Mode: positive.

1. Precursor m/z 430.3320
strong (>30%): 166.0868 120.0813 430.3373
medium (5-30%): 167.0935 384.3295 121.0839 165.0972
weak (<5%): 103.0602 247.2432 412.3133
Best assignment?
Ion C27H44NO3+, likely [M+H]+ of C27H43NO3; structure open. Class: Carboxylic acids and derivatives. Estimated probability 0.95. Observed at 10.5 min.
Peaks: 430.3373: C27H44NO3+ precursor | 384.3295: C26H42NO+ (loss of CH2O2) | 247.2432: C18H31+ (loss of C9H13NO3) | 166.0868: C9H12NO2+ | 120.0813: C8H10N+

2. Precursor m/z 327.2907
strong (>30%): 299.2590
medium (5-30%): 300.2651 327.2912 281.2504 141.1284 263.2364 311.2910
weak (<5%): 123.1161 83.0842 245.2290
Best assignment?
Ion C20H39O3+, likely [M+H]+ of C20H38O3; structure open. Estimated probability 0.96. Observed at 10.6 min.
Structure candidates for C20H38O3 [M+H]+, most likely first: ethyl 10-oxooctadecanoate, CCCCCCCCC(=O)CCCCCCCCC(=O)OCC, p=25% | other, p=75%
Peaks: 327.2912: C20H39O3+ precursor | 299.2590: C18H35O3+ (loss of C2H4) | 281.2504: C18H33O2+ (loss of C2H6O) | 263.2364: C18H31O+ (loss of C2H8O2) | 245.2290: C18H29+ (loss of C2H10O3) | 141.1284: C9H17O+ (loss of C11H22O2) | 123.1161: C9H15+ | 83.0842: C6H11+

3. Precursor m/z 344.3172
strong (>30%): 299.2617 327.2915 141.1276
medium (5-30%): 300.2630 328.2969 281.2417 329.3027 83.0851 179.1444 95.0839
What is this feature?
Ion C20H42NO3+, likely [M+NH4]+ of C20H38O3; structure open. Estimated probability 0.94. Observed at 10.6 min.
Structure candidates for C20H38O3 [M+NH4]+, most likely first: ethyl 10-oxooctadecanoate, CCCCCCCCC(=O)CCCCCCCCC(=O)OCC, p=15% | other, p=85%
Peaks: 327.2915: C20H39O3+ (loss of NH3) | 299.2617: C18H35O3+ (loss of C2H7N) | 179.1444: C12H19O+ (loss of C8H23NO2) | 141.1276: C9H17O+ | 83.0851: C6H11+

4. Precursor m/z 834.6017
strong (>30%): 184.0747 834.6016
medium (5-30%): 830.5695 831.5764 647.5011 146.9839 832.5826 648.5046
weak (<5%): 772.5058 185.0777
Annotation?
[M+H]+ of PC 40:6, C48H84NO8P. Estimated probability 0.93. Observed at 10.7 min.
Peaks: 834.6016: C48H85NO8P+ precursor | 647.5011: C36H72O7P+ (loss of C12H13NO) | 146.9839: C4H4O4P+

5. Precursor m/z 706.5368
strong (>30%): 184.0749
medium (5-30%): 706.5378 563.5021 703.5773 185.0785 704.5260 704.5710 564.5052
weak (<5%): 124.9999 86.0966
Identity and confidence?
PC 30:0, C38H76NO8P, [M+H]+; phosphatidylcholine by its class-specific fragments. Observed at 11.1 min.

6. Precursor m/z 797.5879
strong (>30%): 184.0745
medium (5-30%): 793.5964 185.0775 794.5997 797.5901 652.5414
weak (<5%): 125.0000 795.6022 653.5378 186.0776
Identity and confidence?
No confident match or formula. Observed at 11.1 min.

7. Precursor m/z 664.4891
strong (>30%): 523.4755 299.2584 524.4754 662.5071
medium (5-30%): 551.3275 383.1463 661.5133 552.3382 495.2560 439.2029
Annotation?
[M+H]+ of PE 30:0, C35H70NO8P (rule-based lipid annotation). Sum composition; the individual chains are not resolved. Observed at 11.1 min.
Peaks: 523.4755: C33H63O4+ (loss of C2H8NO4P) | 299.2584: C18H35O3+

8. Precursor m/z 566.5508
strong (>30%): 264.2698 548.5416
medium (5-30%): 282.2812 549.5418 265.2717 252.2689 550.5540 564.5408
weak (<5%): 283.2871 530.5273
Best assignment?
ceramide; Cer 18:1;O2/18:0; C36H71NO3; [M+H]+. Double-bond positions are not determined. Observed at 11.5 min.
Peaks: 548.5416: C36H70NO2+ (loss of H2O) | 530.5273: C36H68NO+ (loss of 2 H2O) | 282.2812: C18H36NO+ | 264.2698: C18H34N+ | 252.2689: C17H34N+

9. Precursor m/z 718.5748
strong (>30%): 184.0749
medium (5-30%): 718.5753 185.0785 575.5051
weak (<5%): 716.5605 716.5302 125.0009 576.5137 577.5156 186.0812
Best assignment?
Level 3: PC O-32:1 | C40H80NO7P | [M+H]+. Only the total of carbons and double bonds is known. Observed at 11.6 min.
Peaks: 718.5753: C40H81NO7P+ precursor | 575.5051: C37H67O4+ (loss of C3H14NO3P)

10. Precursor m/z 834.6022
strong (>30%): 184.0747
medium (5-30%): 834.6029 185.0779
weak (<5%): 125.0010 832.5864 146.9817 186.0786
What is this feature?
Lipid: PC 40:6 (C48H84NO8P, [M+H]+). Only the total of carbons and double bonds is known. Observed at 11.6 min.

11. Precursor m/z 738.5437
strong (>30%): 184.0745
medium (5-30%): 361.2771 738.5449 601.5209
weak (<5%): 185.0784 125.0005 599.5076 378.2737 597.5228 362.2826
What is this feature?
Level 3: PC O-34:5 | C42H76NO7P | [M+H]+. Sum composition; the individual chains are not resolved. Observed at 11.7 min.
Peaks: 738.5449: C42H77NO7P+ precursor | 601.5209: C39H69O4+ (loss of C3H8NO3P) | 599.5076: C39H67O4+ (loss of C3H10NO3P) | 125.0005: C2H6O4P+

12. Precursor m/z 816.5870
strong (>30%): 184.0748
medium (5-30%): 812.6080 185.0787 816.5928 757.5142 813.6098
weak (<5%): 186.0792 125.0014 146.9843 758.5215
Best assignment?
Not annotated. Observed at 11.7 min.

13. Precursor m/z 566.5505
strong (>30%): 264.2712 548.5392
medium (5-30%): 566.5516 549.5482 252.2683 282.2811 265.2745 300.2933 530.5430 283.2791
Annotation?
Lipid: Cer 18:1;O2/18:0 (C36H71NO3, [M+H]+). Observed at 12.2 min.
Peaks: 566.5516: C36H72NO3+ precursor | 548.5392: C36H70NO2+ (loss of H2O) | 300.2933: C18H38NO2+ | 282.2811: C18H36NO+ | 264.2712: C18H34N+ | 252.2683: C17H34N+

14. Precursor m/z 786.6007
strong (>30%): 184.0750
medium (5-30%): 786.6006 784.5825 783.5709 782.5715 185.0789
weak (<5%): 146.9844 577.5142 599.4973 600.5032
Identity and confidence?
Ion formula C44H85NO8P+; adduct and structure open. Class: Glycerophospholipids. Estimated probability 1.00. Observed at 12.3 min.

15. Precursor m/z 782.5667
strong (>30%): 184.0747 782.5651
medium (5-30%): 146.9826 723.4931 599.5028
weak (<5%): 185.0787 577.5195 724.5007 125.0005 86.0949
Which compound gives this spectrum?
Ion formula C42H82NNaO8P+; adduct and structure open. Class: Glycerophospholipids. Estimated probability 0.97. Observed at 12.4 min.
Peaks: 782.5651: C42H82NNaO8P+ precursor | 723.4931: C39H73NaO8P+ (loss of C3H9N) | 146.9826: C2H5NaO4P+

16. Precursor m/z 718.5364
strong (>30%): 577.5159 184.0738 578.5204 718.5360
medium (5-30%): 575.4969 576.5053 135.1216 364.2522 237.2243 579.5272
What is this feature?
Ion formula C39H77NO8P+; adduct and structure open. Class: Glycerophospholipids. Estimated probability 0.99. Observed at 12.7 min.
Peaks: 718.5360: C39H77NO8P+ precursor | 184.0738: C5H15NO4P+

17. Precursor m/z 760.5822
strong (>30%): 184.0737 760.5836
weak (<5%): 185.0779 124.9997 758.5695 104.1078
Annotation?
phosphatidylcholine; PC 34:1; C42H82NO8P; [M+H]+. Observed at 13.2 min.
Peaks: 760.5836: C42H83NO8P+ precursor | 184.0737: C5H15NO4P+

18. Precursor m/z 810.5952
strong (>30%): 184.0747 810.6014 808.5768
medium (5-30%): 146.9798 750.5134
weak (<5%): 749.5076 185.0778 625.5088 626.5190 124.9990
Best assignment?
Ion C46H85NO8P+, likely [M+H]+ of C46H84NO8P; structure open. Class: Glycerophospholipids. Estimated probability 0.94. Observed at 13.6 min.

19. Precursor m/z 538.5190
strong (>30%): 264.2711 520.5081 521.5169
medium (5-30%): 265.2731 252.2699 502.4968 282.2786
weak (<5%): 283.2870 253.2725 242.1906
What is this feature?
Level 3: Cer 18:1;O2/16:0 | C34H67NO3 | [M+H]+. Double-bond positions are not determined. Observed at 13.8 min.
Peaks: 520.5081: C34H66NO2+ (loss of H2O) | 502.4968: C34H64NO+ (loss of 2 H2O) | 282.2786: C18H36NO+ | 264.2711: C18H34N+ | 252.2699: C17H34N+

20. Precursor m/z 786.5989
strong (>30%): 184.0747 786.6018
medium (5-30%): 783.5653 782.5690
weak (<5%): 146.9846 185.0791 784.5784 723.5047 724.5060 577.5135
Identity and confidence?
Ion formula C44H85NO8P+; adduct and structure open. Class: Glycerophospholipids. Estimated probability 0.92. Observed at 14.2 min.

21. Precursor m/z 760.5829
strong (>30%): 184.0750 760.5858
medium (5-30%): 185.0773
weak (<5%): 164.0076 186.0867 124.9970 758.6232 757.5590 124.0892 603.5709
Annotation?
PC 34:1, C42H82NO8P, [M+H]+; phosphatidylcholine by its class-specific fragments. Only the total of carbons and double bonds is known. Observed at 14.4 min.

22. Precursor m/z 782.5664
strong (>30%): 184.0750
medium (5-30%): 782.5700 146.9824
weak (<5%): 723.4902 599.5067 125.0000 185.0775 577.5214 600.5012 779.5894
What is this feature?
Ion formula C42H82NNaO8P+; adduct and structure open. Class: Glycerophospholipids. Estimated probability 0.97. Observed at 14.6 min.
Peaks: 782.5700: C42H82NNaO8P+ precursor | 723.4902: C39H73NaO8P+ (loss of C3H9N) | 146.9824: C2H5NaO4P+

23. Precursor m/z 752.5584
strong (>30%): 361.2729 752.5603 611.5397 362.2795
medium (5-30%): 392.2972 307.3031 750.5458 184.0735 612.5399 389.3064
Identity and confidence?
Ion formula C43H79NO7P+; adduct and structure open. Class: Glycerophospholipids. Estimated probability 1.00. Observed at 14.6 min.
Peaks: 752.5603: C43H79NO7P+ precursor | 612.5399: C40H70NO3+ (loss of C3H9O4P) | 611.5397: C41H71O3+ (loss of C2H8NO4P) | 389.3064: C25H41O3+ | 362.2795: C19H41NO3P+ | 361.2729: C23H37O3+ | 307.3031: C21H39O+ | 184.0735: C5H15NO4P+

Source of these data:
Organism: Mus musculus
MS platform: maXis
Preparation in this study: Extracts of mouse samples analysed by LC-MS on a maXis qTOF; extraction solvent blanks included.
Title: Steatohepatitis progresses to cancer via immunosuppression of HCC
Keywords: HCC, NAFLD, NASH
